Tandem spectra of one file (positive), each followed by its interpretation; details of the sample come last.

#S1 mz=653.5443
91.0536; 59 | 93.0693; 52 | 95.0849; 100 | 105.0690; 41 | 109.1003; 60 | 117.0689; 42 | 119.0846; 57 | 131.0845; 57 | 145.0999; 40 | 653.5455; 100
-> Composition C43H73O4+; not identified further. Likely class: Glycerolipids. Estimated probability 0.98. It comes off at 1644 s.
Peaks:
91.0536 C7H7+
93.0693 C7H9+
95.0849 C7H11+
105.0690 C8H9+
109.1003 C8H13+
117.0689 C9H9+
119.0846 C9H11+
131.0845 C10H11+
145.0999 C11H13+
653.5455 precursor

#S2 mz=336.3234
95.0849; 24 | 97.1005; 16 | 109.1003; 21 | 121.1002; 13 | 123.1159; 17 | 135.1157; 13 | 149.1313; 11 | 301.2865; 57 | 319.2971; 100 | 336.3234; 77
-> Composition C22H42NO+; not identified further. Estimated probability 0.99. It comes off at 1575 s.
Peaks:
95.0849 C7H11+
97.1005 C7H13+
109.1003 C8H13+
121.1002 C9H13+
123.1159 C9H15+
135.1157 C10H15+
149.1313 C11H17+ (loss of C11H25NO)
301.2865 C22H37+ (loss of H2O + NH3)
319.2971 C22H39O+ (loss of NH3)
336.3234 precursor

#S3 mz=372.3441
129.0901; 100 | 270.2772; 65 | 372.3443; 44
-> Ion formula probably C22H46NO3+. Estimated probability 0.88. It comes off at 1554 s.
Peaks:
129.0901 C7H13O2+
270.2772 C17H36NO+ (loss of C5H10O2)
372.3443 precursor

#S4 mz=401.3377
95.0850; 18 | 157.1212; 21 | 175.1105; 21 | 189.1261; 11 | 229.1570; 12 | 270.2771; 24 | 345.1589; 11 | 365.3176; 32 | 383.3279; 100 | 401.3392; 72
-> Composition C27H45O2+; not identified further. Estimated probability 1.00. It comes off at 1689 s.
Peaks:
95.0850 C7H11+
157.1212 C9H17O2+
175.1105 C12H15O+
189.1261 C13H17O+
229.1570 C16H21O+ (loss of C11H24O)
365.3176 C27H41+ (loss of 2 H2O)
383.3279 C27H43O+ (loss of H2O)
401.3392 precursor

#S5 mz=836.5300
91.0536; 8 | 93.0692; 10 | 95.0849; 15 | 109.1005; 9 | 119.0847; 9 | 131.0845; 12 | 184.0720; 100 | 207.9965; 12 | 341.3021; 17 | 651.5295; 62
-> Lipid PS 40:6 (C46H78NO10P, [M+H]+); chains and positions are not fixed. Estimated probability 0.99. It comes off at 1496 s.
Peaks:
91.0536 C7H7+
93.0692 C7H9+
95.0849 C7H11+
109.1005 C8H13+
119.0847 C9H11+
131.0845 C10H11+
184.0720 C5H15NO4P+
341.3021 C21H41O3+

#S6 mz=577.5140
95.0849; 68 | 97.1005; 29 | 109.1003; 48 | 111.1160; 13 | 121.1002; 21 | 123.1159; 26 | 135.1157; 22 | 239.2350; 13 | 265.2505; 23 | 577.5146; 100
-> Composition C37H69O4+; not identified further. Likely class: Glycerolipids. Estimated probability 1.00. It comes off at 1545 s.
Peaks:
95.0849 C7H11+
97.1005 C7H13+
109.1003 C8H13+
111.1160 C8H15+
121.1002 C9H13+
123.1159 C9H15+
135.1157 C10H15+
239.2350 C16H31O+
265.2505 C18H33O+
577.5146 precursor

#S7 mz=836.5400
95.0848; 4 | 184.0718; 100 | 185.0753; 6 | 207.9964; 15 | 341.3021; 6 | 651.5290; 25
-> Likely formula C46H78NO10P ([M+H]+, ion C46H79NO10P+). Likely class: Glycerophospholipids. Estimated probability 0.99. It comes off at 1787 s.
Peaks:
95.0848 C7H11+
184.0718 C5H15NO4P+
341.3021 C21H41O3+

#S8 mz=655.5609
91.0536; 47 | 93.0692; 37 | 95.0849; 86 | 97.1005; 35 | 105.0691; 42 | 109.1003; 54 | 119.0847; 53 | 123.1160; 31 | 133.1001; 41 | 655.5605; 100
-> Likely formula C43H76O5 ([M+H-H2O]+, ion C43H75O4+). Likely class: Glycerolipids. Estimated probability 0.97. It comes off at 1679 s.
Peaks:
91.0536 C7H7+
93.0692 C7H9+
95.0849 C7H11+
97.1005 C7H13+
105.0691 C8H9+
109.1003 C8H13+
119.0847 C9H11+
123.1160 C9H15+
133.1001 C10H13+
655.5605 precursor

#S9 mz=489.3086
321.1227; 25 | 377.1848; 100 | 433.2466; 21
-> Likely formula C29H45O4P ([M+H]+, ion C29H46O4P+). Estimated probability 0.92. It comes off at 1504 s.
Chance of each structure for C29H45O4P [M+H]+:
24% bis(2,4-ditert-butylphenyl) methyl phosphate, COP(=O)(Oc1ccc(C(C)(C)C)cc1C(C)(C)C)Oc1ccc(C(C)(C)C)cc1C(C)(C)C
76% something else
Peaks:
321.1227 C17H22O4P+ (loss of C12H24)
377.1848 C21H30O4P+ (loss of C8H16)
433.2466 C25H38O4P+ (loss of C4H8)

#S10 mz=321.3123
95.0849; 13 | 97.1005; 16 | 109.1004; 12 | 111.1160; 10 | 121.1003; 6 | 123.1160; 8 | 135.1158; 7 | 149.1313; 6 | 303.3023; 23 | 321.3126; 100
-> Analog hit: Lactobacillic acid | CCCCCCC1CC1CCCCCCCCCC(=O)O | [M+H-H2O]+ | delta +42.0470 | +C3H6. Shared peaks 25, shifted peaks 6. Ion formula C22H41O+. It comes off at 1741 s.
Peaks:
95.0849 C7H11+
97.1005 C7H13+
109.1004 C8H13+
111.1160 C8H15+
121.1003 C9H13+
123.1160 C9H15+ (loss of C13H26O)
135.1158 C10H15+ (loss of C12H26O)
149.1313 C11H17+ (loss of C11H24O)
303.3023 C22H39+ (loss of H2O)
321.3126 precursor

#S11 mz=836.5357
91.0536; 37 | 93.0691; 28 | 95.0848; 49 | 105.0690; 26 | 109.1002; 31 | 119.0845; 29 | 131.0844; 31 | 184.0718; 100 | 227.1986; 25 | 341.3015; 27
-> Lipid PS 40:6 (C46H78NO10P, [M+H]+); chains and positions are not fixed. Estimated probability 0.95. It comes off at 1595 s.
Peaks:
91.0536 C7H7+
93.0691 C7H9+
95.0848 C7H11+
105.0690 C8H9+
109.1002 C8H13+
119.0845 C9H11+
131.0844 C10H11+
184.0718 C5H15NO4P+
227.1986 C14H27O2+
341.3015 C21H41O3+

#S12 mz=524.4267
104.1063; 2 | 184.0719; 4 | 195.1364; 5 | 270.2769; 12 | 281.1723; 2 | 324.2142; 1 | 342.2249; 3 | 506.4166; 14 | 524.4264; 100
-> Ion formula probably C31H58NO5+. Estimated probability 0.77. It comes off at 1564 s.
Peaks:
104.1063 C5H14NO+
184.0719 C9H12O4+•
195.1364 C12H19O2+
270.2769 C17H36NO+
281.1723 C16H25O4+
324.2142 C18H30NO4+
342.2249 C18H32NO5+ (loss of C13H26)
506.4166 C31H56NO4+ (loss of H2O)
524.4264 precursor

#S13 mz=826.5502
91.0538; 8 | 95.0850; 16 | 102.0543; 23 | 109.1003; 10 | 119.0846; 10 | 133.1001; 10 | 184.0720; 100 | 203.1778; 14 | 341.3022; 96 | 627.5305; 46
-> Likely formula C45H80NO10P ([M+H]+, ion C45H81NO10P+). Likely class: Glycerophospholipids. Estimated probability 0.97. It comes off at 1665 s.
Chance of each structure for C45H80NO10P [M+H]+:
24% CCCCCC=CCC=CCC=CCC=CCCCC(=O)OC(COC(=O)CCCCCCCCCCCCCCCCC)COP(=O)(O)OCCNCC(=O)O
76% something else
Peaks:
91.0538 C7H7+
95.0850 C7H11+
102.0543 C4H8NO2+
109.1003 C8H13+
119.0846 C9H11+
133.1001 C10H13+
184.0720 C5H15NO4P+
203.1778 C15H23+
341.3022 C21H41O3+
627.5305 C41H71O4+ (loss of C4H10NO6P)

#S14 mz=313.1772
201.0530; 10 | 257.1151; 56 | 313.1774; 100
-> Likely formula C20H24O3 ([M+H]+, ion C20H25O3+). Estimated probability 0.97. It comes off at 1574 s.
Chance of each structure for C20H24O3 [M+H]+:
20% 7-hydroxy-2-methyl-6,8-bis(3-methylbut-2-enyl)chromen-4-one, CC(C)=CCc1cc2c(=O)cc(C)oc2c(CC=C(C)C)c1O
5% CC(C)=CCc1cc2c(=O)c(C)coc2c(CC=C(C)C)c1O (in silico)
75% something else
Peaks:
201.0530 C12H9O3+ (loss of C8H16)
257.1151 C16H17O3+ (loss of C4H8)
313.1774 precursor

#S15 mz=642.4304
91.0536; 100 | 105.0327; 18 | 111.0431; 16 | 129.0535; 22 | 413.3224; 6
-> Likely formula C38H56O7 ([M+NH4]+, ion C38H60NO7+). Estimated probability 0.97. It comes off at 1825 s.
Chance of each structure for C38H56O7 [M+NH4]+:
12% CCCCCCCCCCCCCCCCCC(=O)OCC(O)C1OC(c2ccccc2)OC2COC(c3ccccc3)OC21
4% CC(C)CCCCCCCCCCCCCCC(=O)OCC(O)C1OC(c2ccccc2)OC2COC(c3ccccc3)OC21
84% something else
Peaks:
91.0536 C7H7+
105.0327 C7H5O+
111.0431 C6H7O2+
129.0535 C6H9O3+
413.3224 C24H45O5+

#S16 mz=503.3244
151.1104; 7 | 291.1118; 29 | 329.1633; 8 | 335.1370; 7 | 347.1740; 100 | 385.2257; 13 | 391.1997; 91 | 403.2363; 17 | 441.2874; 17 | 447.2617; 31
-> Likely formula C30H47O4P ([M+H]+, ion C30H48O4P+). Likely class: Benzene and substituted derivatives. Estimated probability 0.96. It comes off at 1553 s.
Chance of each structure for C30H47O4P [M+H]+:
42% bis(2,4-ditert-butylphenyl) 2-hydroxyethyl phosphite, CC(C)(C)c1ccc(OP(OCCO)Oc2ccc(C(C)(C)C)cc2C(C)(C)C)c(C(C)(C)C)c1
58% something else
Peaks:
151.1104 C10H15O+
291.1118 C16H20O3P+
335.1370 C18H24O4P+ (loss of C12H24)
347.1740 C20H28O3P+ (loss of C10H20O)
391.1997 C22H32O4P+ (loss of C8H16)
403.2363 C24H36O3P+ (loss of C6H12O)
447.2617 C26H40O4P+ (loss of C4H8)

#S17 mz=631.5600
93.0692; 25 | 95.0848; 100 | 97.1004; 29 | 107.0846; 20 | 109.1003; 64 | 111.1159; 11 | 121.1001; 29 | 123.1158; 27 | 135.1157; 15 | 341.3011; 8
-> Ion formula probably C41H75O4+. It comes off at 1778 s.
Peaks:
93.0692 C7H9+
95.0848 C7H11+
97.1004 C7H13+
107.0846 C8H11+
109.1003 C8H13+
111.1159 C8H15+
121.1001 C9H13+
123.1158 C9H15+
135.1157 C10H15+
341.3011 C21H41O3+

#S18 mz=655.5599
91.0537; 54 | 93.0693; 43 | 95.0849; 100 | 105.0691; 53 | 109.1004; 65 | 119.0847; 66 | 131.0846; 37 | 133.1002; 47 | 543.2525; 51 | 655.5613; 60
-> Likely formula C43H76O5 ([M+H-H2O]+, ion C43H75O4+). Likely class: Glycerolipids. Estimated probability 0.96. It comes off at 1748 s.
Peaks:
91.0537 C7H7+
93.0693 C7H9+
95.0849 C7H11+
105.0691 C8H9+
109.1004 C8H13+
119.0847 C9H11+
131.0846 C10H11+
133.1002 C10H13+
655.5613 precursor

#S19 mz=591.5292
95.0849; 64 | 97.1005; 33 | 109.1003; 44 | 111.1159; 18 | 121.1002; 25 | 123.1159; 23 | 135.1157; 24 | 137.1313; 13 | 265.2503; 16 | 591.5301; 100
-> Likely formula C38H72O5 ([M+H-H2O]+, ion C38H71O4+). Likely class: Glycerolipids. Estimated probability 0.95. It comes off at 1630 s.
Peaks:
95.0849 C7H11+
97.1005 C7H13+
109.1003 C8H13+
111.1159 C8H15+
121.1002 C9H13+
123.1159 C9H15+
135.1157 C10H15+
137.1313 C10H17+
265.2503 C18H33O+
591.5301 precursor

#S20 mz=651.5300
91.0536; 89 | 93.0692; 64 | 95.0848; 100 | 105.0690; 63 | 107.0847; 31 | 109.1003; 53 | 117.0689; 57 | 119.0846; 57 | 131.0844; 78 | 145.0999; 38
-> Likely formula C43H72O5 ([M+H-H2O]+, ion C43H71O4+). Likely class: Glycerolipids. Estimated probability 0.95. It comes off at 1622 s.
Peaks:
91.0536 C7H7+
93.0692 C7H9+
95.0848 C7H11+
105.0690 C8H9+
107.0847 C8H11+
109.1003 C8H13+
117.0689 C9H9+
119.0846 C9H11+
131.0844 C10H11+
145.0999 C11H13+

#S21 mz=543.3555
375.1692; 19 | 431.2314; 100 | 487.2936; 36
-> Likely formula C33H51O4P ([M+H]+, ion C33H52O4P+). Estimated probability 0.91. It comes off at 1659 s.
Peaks:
375.1692 C21H28O4P+ (loss of C12H24)
431.2314 C25H36O4P+ (loss of C8H16)
487.2936 C29H44O4P+ (loss of C4H8)

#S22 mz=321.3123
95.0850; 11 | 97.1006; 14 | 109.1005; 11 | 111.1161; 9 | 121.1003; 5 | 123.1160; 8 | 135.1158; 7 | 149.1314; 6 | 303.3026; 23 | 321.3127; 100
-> Level 3: related to the [M+H-H2O]+ ion of Lactobacillic acid, CCCCCCC1CC1CCCCCCCCCC(=O)O, with +C3H6 (+42.0470 Da). 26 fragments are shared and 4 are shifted. That gives C22H41O+. It comes off at 1809 s.
Peaks:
95.0850 C7H11+
97.1006 C7H13+
109.1005 C8H13+
111.1161 C8H15+
121.1003 C9H13+
123.1160 C9H15+ (loss of C13H26O)
135.1158 C10H15+ (loss of C12H26O)
149.1314 C11H17+ (loss of C11H24O)
303.3026 C22H39+ (loss of H2O)
321.3127 precursor

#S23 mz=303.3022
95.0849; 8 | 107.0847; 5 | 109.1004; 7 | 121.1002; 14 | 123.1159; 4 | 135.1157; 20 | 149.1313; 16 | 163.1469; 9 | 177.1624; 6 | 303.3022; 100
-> Composition C22H39+; not identified further. Estimated probability 1.00. It comes off at 1745 s.
Chance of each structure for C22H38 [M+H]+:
11% CCC=CCC=CCC=CCC=CCCCCCCCCC (in silico)
89% something else
Peaks:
95.0849 C7H11+
107.0847 C8H11+ (loss of C14H28)
109.1004 C8H13+ (loss of C14H26)
121.1002 C9H13+ (loss of C13H26)
123.1159 C9H15+ (loss of C13H24)
135.1157 C10H15+ (loss of C12H24)
149.1313 C11H17+ (loss of C11H22)
163.1469 C12H19+ (loss of C10H20)
177.1624 C13H21+ (loss of C9H18)
303.3022 precursor

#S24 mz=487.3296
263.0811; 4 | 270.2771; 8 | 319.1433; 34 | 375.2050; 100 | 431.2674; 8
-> Likely formula C30H47O3P ([M+H]+, ion C30H48O3P+). Likely class: Benzene and substituted derivatives. Estimated probability 0.97. It comes off at 1746 s.
Chance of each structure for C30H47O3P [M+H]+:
8% CCP(=O)(Oc1ccc(C(C)(C)C)cc1C(C)(C)C)Oc1ccc(C(C)(C)C)cc1C(C)(C)C (in silico)
6% bis(2,4-ditert-butyl-6-methylphenyl) hydrogen phosphite, Cc1cc(C(C)(C)C)cc(C(C)(C)C)c1OP(O)Oc1c(C)cc(C(C)(C)C)cc1C(C)(C)C
4% bis(2,4-ditert-butylphenyl) ethyl phosphite, CCOP(Oc1ccc(C(C)(C)C)cc1C(C)(C)C)Oc1ccc(C(C)(C)C)cc1C(C)(C)C
4% bis(2,6-ditert-butyl-4-methylphenyl) hydrogen phosphite, Cc1cc(C(C)(C)C)c(OP(O)Oc2c(C(C)(C)C)cc(C)cc2C(C)(C)C)c(C(C)(C)C)c1
78% something else
Peaks:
263.0811 C14H16O3P+
319.1433 C18H24O3P+ (loss of C12H24)
375.2050 C22H32O3P+ (loss of C8H16)
431.2674 C26H40O3P+ (loss of C4H8)

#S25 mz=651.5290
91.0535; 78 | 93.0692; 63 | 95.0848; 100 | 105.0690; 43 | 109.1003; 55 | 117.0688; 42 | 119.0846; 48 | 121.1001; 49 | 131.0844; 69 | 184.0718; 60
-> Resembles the [M+H-H2O]+ spectrum of DG 36:6 (m/z 595.4721); the precursor differs by +C4H8. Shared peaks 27, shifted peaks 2. Ion formula C43H71O4+. The link is tentative. It comes off at 1487 s.
Peaks:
91.0535 C7H7+
93.0692 C7H9+
95.0848 C7H11+
105.0690 C8H9+
109.1003 C8H13+
117.0688 C9H9+
119.0846 C9H11+
121.1001 C9H13+
131.0844 C10H11+

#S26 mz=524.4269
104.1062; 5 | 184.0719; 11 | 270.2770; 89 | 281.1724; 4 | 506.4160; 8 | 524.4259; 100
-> Ion formula probably C31H58NO5+. Estimated probability 0.51. It comes off at 1671 s.
Peaks:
104.1062 C5H14NO+
184.0719 C9H12O4+•
270.2770 C17H36NO+
281.1724 C16H25O4+
506.4160 C31H56NO4+ (loss of H2O)
524.4259 precursor

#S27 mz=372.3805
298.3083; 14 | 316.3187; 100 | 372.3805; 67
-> Composition C23H50NO2+; not identified further. Estimated probability 0.99. It comes off at 1660 s.
Peaks:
298.3083 C19H40NO+ (loss of C4H10O)
316.3187 C19H42NO2+ (loss of C4H8)
372.3805 precursor

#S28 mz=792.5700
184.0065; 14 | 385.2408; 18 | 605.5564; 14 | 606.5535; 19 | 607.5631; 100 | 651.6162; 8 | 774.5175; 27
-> [M+H]+ of PS 36:0, C42H82NO10P (rule-based lipid annotation). Only the total of carbons and double bonds is known. It comes off at 1539 s.
Peaks:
605.5564 C36H78O4P+ (loss of C6H5NO6)
606.5535 C35H77NO4P+ (loss of C7H6O6)
607.5631 C39H75O4+ (loss of C3H8NO6P)

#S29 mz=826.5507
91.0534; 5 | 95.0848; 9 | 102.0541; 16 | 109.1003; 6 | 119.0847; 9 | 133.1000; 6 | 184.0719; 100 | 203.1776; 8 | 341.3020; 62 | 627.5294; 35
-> Likely formula C45H80NO10P ([M+H]+, ion C45H81NO10P+). Likely class: Glycerophospholipids. Estimated probability 0.97. It comes off at 1728 s.
Chance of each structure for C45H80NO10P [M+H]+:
24% CCCCCC=CCC=CCC=CCC=CCCCC(=O)OC(COC(=O)CCCCCCCCCCCCCCCCC)COP(=O)(O)OCCNCC(=O)O
76% something else
Peaks:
91.0534 C7H7+
95.0848 C7H11+
102.0541 C4H8NO2+
109.1003 C8H13+
119.0847 C9H11+
133.1000 C10H13+
184.0719 C5H15NO4P+
203.1776 C15H23+
341.3020 C21H41O3+
627.5294 C41H71O4+ (loss of C4H10NO6P)

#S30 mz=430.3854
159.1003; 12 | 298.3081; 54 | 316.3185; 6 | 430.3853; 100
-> Ion formula probably C25H52NO4+. Estimated probability 0.79. It comes off at 1611 s.
Peaks:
159.1003 C8H15O3+
298.3081 C19H40NO+ (loss of C6H12O3)
316.3185 C19H42NO2+ (loss of C6H10O2)
430.3853 precursor

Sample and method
Sample origin: Homo sapiens
Acquired on: LTQ Orbitrap Velos
Preparation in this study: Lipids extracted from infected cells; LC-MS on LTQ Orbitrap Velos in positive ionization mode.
Material: cells
Strain: 2B4
Time: 0 h post-infection
Dose: MOI 5
Treatment: mock infection
Method: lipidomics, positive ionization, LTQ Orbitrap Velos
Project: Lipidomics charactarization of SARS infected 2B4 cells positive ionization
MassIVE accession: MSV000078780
